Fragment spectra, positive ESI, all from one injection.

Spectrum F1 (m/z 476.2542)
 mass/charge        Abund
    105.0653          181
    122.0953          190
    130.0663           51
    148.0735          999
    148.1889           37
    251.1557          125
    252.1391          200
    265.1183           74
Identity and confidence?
Unknown. Eluted at 17.3 min.

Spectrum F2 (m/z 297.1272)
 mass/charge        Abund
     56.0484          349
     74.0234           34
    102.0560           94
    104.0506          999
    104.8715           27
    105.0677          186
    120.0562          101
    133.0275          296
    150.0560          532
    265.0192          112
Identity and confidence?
C14H21N2O3S+; most likely C14H20N2O3S as [M+H]+. No structure assigned. Class: Carboxylic acids and derivatives. Eluted at 16.9 min.
Chance of each structure for C14H20N2O3S [M+H]+: phenethylcarbamoylmethionine, CSCCC(NC(=O)NCCc1ccccc1)C(=O)O 0.12 | other 0.88
Fragment ions: 56.0484 C3H6N+ | 102.0560 C4H8NO2+ | 105.0677 C8H9+ | 133.0275 C8H5O2+ | 150.0560 C5H12NO2S+

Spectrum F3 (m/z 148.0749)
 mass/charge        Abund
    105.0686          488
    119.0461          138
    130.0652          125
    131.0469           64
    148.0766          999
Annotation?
C9H10NO+; most likely C9H9NO as [M+H]+. No structure assigned. Eluted at 20.1 min.
Chance of each structure for C9H9NO [M+H]+: OC1=NCCc2ccccc21 0.19 | 2-phenylethyl isocyanate, O=C=NCCc1ccccc1 0.03 | other 0.78
Fragment ions: 105.0686 C8H9+ (HNCO lost) | 130.0652 C9H8N+ (H2O lost) | 131.0469 C9H7O+ (NH3 lost) | 148.0766 precursor

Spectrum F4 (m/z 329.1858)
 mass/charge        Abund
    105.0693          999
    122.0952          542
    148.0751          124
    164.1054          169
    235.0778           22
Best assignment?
Ion formula C19H25N2O3+; adduct and structure open. Eluted at 13.9 min.
Fragment ions: 105.0693 C8H9+ | 122.0952 C8H12N+ | 148.0751 C9H10NO+ | 164.1054 C10H14NO+

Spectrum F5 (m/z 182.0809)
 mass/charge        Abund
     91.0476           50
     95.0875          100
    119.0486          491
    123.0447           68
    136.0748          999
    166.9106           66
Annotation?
Ion formula C9H12NO3+; adduct and structure open. Class: Carboxylic acids and derivatives. Eluted at 16.1 min.
Fragment ions: 119.0486 C8H7O+ (CH5NO2 lost) | 123.0447 C7H7O2+ (C2H5NO lost) | 136.0748 C8H10NO+ (CH2O2 lost)

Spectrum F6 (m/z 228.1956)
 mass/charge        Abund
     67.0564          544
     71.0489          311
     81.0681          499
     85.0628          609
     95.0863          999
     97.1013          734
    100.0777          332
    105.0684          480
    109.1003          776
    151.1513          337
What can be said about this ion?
Ion formula C13H26NO2+; adduct and structure open. Eluted at 22.6 min.
Fragment ions: 71.0489 C4H7O+ | 81.0681 C6H9+ | 85.0628 C5H9O+ | 95.0863 C7H11+ | 97.1013 C7H13+ | 105.0684 C8H9+ | 109.1003 C8H13+

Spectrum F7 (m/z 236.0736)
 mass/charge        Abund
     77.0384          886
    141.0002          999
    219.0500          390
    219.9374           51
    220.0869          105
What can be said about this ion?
Ion formula C12H14NO2S+; adduct and structure open. Class: Benzene and substituted derivatives. Eluted at 20.7 min.
Fragment ions: 77.0384 C6H5+ | 141.0002 C6H5O2S+ (C6H9N lost)

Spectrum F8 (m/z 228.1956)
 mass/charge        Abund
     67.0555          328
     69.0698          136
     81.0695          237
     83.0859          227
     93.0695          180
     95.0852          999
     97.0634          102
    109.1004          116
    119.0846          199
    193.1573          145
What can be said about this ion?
Ion formula C13H26NO2+; adduct and structure open. Eluted at 22.4 min.
Fragment ions: 67.0555 C5H7+ | 69.0698 C5H9+ | 81.0695 C6H9+ | 83.0859 C6H11+ | 93.0695 C7H9+ | 95.0852 C7H11+ | 97.0634 C6H9O+ | 109.1004 C8H13+ | 119.0846 C9H11+ | 193.1573 C13H21O+ (H2O + NH3 lost)

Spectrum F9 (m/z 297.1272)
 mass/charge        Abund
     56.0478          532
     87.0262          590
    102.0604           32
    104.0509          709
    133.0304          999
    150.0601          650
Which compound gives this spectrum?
C14H21N2O3S+; most likely C14H20N2O3S as [M+H]+. No structure assigned. Class: Carboxylic acids and derivatives. Eluted at 17.3 min.
Chance of each structure for C14H20N2O3S [M+H]+: phenethylcarbamoylmethionine, CSCCC(NC(=O)NCCc1ccccc1)C(=O)O 0.12 | other 0.88
Fragment ions: 56.0478 C3H6N+ | 87.0262 C4H7S+ | 104.0509 C4H10NS+ | 133.0304 C5H9O2S+

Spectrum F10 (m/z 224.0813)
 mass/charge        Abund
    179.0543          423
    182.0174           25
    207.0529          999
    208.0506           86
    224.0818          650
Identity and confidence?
Best structure, with high confidence: phenazine-1-carboxamide, NC(=O)c1cccc2nc3ccccc3nc12 (C13H9N3O, [M+H]+). Eluted at 16.4 min.
Chance of each structure for C13H9N3O [M+H]+: phenazine-1-carboxamide, NC(=O)c1cccc2nc3ccccc3nc12 0.98 | other 0.02
Fragment ions: 207.0529 C13H7N2O+ (NH3 lost) | 224.0818 precursor

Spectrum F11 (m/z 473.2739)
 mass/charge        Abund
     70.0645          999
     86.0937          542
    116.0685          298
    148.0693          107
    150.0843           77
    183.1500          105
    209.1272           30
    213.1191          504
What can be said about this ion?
Ion formula C25H37N4O5+; adduct and structure open. Eluted at 19.1 min.
Fragment ions: 70.0645 C4H8N+ | 148.0693 C4H10N3O3+ | 183.1500 C10H19N2O+ | 213.1191 C5H17N4O5+

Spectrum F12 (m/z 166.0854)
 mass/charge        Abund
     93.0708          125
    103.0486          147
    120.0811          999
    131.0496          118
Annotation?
Best structure, with high confidence: Phenylalanine, NC(Cc1ccccc1)C(=O)O (C9H11NO2, [M+H]+). Class: Carboxylic acids and derivatives. Eluted at 20.9 min.
Chance of each structure for C9H11NO2 [M+H]+: Phenylalanine, NC(Cc1ccccc1)C(=O)O 0.94 | other 0.06
Fragment ions: 93.0708 C7H9+ (piece *Cc1ccccc1) | 120.0811 C8H10N+ phenylalanine immonium | 131.0496 C9H7O+ (H2O + NH3 lost)

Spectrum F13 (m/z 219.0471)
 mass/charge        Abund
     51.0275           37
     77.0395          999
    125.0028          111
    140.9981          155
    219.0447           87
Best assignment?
Best structure, with high confidence: Diphenylsulfone, O=S(=O)(c1ccccc1)c1ccccc1 (C12H10O2S, [M+H]+). Class: Benzene and substituted derivatives. Eluted at 21.1 min.
Chance of each structure for C12H10O2S [M+H]+: Diphenylsulfone, O=S(=O)(c1ccccc1)c1ccccc1 0.92 | other 0.08
Fragment ions: 77.0395 C6H5+ phenyl | 140.9981 C6H5O2S+ (piece *S(=O)(=O)c1ccccc1) | 219.0447 precursor

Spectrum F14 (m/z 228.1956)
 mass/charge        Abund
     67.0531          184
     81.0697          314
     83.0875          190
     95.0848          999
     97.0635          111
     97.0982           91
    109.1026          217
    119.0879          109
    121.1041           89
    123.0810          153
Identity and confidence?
Ion formula C13H26NO2+; adduct and structure open. Eluted at 22.4 min.
Fragment ions: 67.0531 C5H7+ | 81.0697 C6H9+ | 95.0848 C7H11+ | 97.0635 C6H9O+ | 123.0810 C8H11O+

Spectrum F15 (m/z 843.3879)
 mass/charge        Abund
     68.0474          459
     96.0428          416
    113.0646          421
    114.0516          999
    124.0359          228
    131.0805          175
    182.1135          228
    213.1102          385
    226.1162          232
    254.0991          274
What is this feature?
No annotation. Eluted at 19.1 min.

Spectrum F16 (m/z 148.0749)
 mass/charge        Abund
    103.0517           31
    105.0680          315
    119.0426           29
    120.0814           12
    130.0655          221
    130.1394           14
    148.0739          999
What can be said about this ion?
Ion formula C9H10NO+; adduct and structure open. Eluted at 14.0 min.
Fragment ions: 103.0517 C8H7+ (CH3NO lost) | 105.0680 C8H9+ (HNCO lost) | 130.0655 C9H8N+ (H2O lost) | 148.0739 precursor

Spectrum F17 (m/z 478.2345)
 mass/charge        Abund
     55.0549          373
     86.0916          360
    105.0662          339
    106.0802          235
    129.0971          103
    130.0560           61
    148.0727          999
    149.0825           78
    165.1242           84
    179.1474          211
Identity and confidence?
Not annotated. Eluted at 15.2 min.

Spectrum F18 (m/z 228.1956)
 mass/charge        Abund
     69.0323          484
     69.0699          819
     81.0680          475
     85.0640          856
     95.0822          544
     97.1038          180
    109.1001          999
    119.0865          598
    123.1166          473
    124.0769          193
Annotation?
Ion formula C13H26NO2+; adduct and structure open. Eluted at 21.7 min.
Fragment ions: 69.0323 C4H5O+ | 69.0699 C5H9+ | 81.0680 C6H9+ | 85.0640 C5H9O+ | 109.1001 C8H13+ | 119.0865 C9H11+ | 123.1166 C9H15+

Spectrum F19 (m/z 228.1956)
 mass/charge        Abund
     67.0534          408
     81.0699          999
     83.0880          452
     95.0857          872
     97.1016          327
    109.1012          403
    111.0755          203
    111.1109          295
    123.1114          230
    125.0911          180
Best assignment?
Ion formula C13H26NO2+; adduct and structure open. Class: Fatty Acyls. Eluted at 22.0 min.
Fragment ions: 67.0534 C5H7+ | 81.0699 C6H9+ | 95.0857 C7H11+ | 97.1016 C7H13+ | 109.1012 C8H13+

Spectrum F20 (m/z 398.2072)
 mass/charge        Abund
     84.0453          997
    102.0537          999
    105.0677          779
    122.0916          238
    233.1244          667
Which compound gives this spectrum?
C22H28N3O4+; most likely C22H27N3O4 as [M+H]+. No structure assigned. Eluted at 20.3 min.
Chance of each structure for C22H27N3O4 [M+H]+: NC(Cc1ccccc1)C(=O)NC(CCC(=O)O)C(=O)NCCc1ccccc1 (in silico) 0.15 | NC(CCC(=O)O)C(=O)NC(Cc1ccccc1)C(=O)NCCc1ccccc1 (in silico) 0.09 | other 0.76
Fragment ions: 84.0453 C4H6NO+ | 102.0537 C4H8NO2+ | 105.0677 C8H9+ | 122.0916 C3H12N3O2+ | 233.1244 C13H17N2O2+

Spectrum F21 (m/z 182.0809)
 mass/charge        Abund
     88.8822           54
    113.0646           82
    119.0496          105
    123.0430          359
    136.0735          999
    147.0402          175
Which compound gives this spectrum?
Best structure, with high confidence: Tyrosine, NC(Cc1ccc(O)cc1)C(=O)O (C9H11NO3, [M+H]+). Class: Carboxylic acids and derivatives. Eluted at 16.3 min.
Chance of each structure for C9H11NO3 [M+H]+: Tyrosine, NC(Cc1ccc(O)cc1)C(=O)O 0.93 | other 0.07
Fragment ions: 119.0496 C8H7O+ (CH5NO2 lost) | 123.0430 C7H7O2+ (C2H5NO lost) | 136.0735 C8H10NO+ tyrosine immonium

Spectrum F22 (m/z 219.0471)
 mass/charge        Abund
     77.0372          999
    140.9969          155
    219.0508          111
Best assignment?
Best structure, with high confidence: Diphenylsulfone, O=S(=O)(c1ccccc1)c1ccccc1 (C12H10O2S, [M+H]+). Eluted at 21.4 min.
Chance of each structure for C12H10O2S [M+H]+: Diphenylsulfone, O=S(=O)(c1ccccc1)c1ccccc1 0.96 | other 0.04
Fragment ions: 77.0372 C6H5+ phenyl

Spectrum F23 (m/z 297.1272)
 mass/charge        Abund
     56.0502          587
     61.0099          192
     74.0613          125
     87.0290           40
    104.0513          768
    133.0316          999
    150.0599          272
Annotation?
C14H21N2O3S+; most likely C14H20N2O3S as [M+H]+. No structure assigned. Class: Carboxylic acids and derivatives. Eluted at 17.3 min.
Chance of each structure for C14H20N2O3S [M+H]+: phenethylcarbamoylmethionine, CSCCC(NC(=O)NCCc1ccccc1)C(=O)O 0.12 | other 0.88
Fragment ions: 56.0502 C3H6N+ | 61.0099 C2H5S+ | 74.0613 C3H8NO+ | 104.0513 C4H10NS+ | 133.0316 C5H9O2S+

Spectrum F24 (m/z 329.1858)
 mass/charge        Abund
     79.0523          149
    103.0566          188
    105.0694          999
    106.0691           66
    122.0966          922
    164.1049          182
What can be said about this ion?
Ion formula C19H25N2O3+; adduct and structure open. Eluted at 13.9 min.
Fragment ions: 79.0523 C6H7+ | 105.0694 C8H9+ | 122.0966 C8H12N+ | 164.1049 C10H14NO+

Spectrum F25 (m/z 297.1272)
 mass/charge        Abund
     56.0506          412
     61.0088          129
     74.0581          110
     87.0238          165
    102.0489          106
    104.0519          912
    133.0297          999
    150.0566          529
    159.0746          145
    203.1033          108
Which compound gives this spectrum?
C14H21N2O3S+; most likely C14H20N2O3S as [M+H]+. No structure assigned. Class: Carboxylic acids and derivatives. Eluted at 17.1 min.
Chance of each structure for C14H20N2O3S [M+H]+: phenethylcarbamoylmethionine, CSCCC(NC(=O)NCCc1ccccc1)C(=O)O 0.12 | other 0.88
Fragment ions: 56.0506 C3H6N+ | 61.0088 C2H5S+ | 74.0581 C3H8NO+ | 104.0519 C4H10NS+ | 133.0297 C5H9O2S+ | 150.0566 C5H12NO2S+ | 159.0746 C6H11N2O3+ | 203.1033 C13H15O2+ (CH6N2OS lost)

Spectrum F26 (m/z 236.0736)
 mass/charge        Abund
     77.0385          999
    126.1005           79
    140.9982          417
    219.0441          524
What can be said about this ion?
Ion formula C12H14NO2S+; adduct and structure open. Class: Benzene and substituted derivatives. Eluted at 20.9 min.
Fragment ions: 77.0385 C6H5+ | 140.9982 C6H5O2S+ (C6H9N lost) | 219.0441 C12H11O2S+ (NH3 lost)

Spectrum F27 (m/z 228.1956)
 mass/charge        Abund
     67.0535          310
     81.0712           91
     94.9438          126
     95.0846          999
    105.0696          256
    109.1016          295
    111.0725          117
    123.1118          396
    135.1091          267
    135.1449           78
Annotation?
Ion formula C13H26NO2+; adduct and structure open. Eluted at 21.6 min.
Fragment ions: 67.0535 C5H7+ | 81.0712 C6H9+ | 95.0846 C7H11+ | 105.0696 C8H9+ | 109.1016 C8H13+

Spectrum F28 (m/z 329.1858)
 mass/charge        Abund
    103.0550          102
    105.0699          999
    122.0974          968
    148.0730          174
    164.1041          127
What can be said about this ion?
Ion formula C19H25N2O3+; adduct and structure open. Eluted at 14.1 min.
Fragment ions: 103.0550 C8H7+ | 105.0699 C8H9+ | 122.0974 C8H12N+ | 148.0730 C9H10NO+ | 164.1041 C10H14NO+

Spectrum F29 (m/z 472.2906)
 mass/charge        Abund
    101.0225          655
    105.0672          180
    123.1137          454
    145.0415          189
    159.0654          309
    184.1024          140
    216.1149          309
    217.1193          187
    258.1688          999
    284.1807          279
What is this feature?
No confident match or formula. Eluted at 21.0 min.

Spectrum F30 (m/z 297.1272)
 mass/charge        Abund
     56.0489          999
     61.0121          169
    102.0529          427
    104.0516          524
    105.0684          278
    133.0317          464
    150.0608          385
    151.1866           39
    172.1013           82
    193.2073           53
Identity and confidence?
C14H21N2O3S+; most likely C14H20N2O3S as [M+H]+. No structure assigned. Class: Carboxylic acids and derivatives. Eluted at 17.5 min.
Chance of each structure for C14H20N2O3S [M+H]+: phenethylcarbamoylmethionine, CSCCC(NC(=O)NCCc1ccccc1)C(=O)O 0.09 | CSCCC(NC(=O)NC(C)c1ccccc1)C(=O)O 0.04 | H-Met-Phe-OH, CSCCC(N)C(=O)NC(Cc1ccccc1)C(=O)O 0.04 | other 0.83
Fragment ions: 56.0489 C3H6N+ | 61.0121 C2H5S+ | 102.0529 C4H8NO2+ | 104.0516 C4H10NS+ | 105.0684 C8H9+ | 133.0317 C5H9O2S+

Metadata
Species: Streptomyces sp.
Instrument: 6530A Q-TOF LC/MS
Study design: Extracts of environmental Streptomyces and Nocardia actinobacterial isolates from Mexico were profiled by LC-MS/MS for natural products discovery. The design is a survey of isolates without treatment groups.
Preparation in this study: Bacterial extracts at 300 ng/uL, 2 uL injection, reverse phase C18 LC, positive electrospray ionization on an Agilent 6530A Q-TOF.
Run details: strain: KL118A; latitude and longitude as deposited: 18.06 N, 89.48 W
Title: Mexican Actinobacterial Isolates
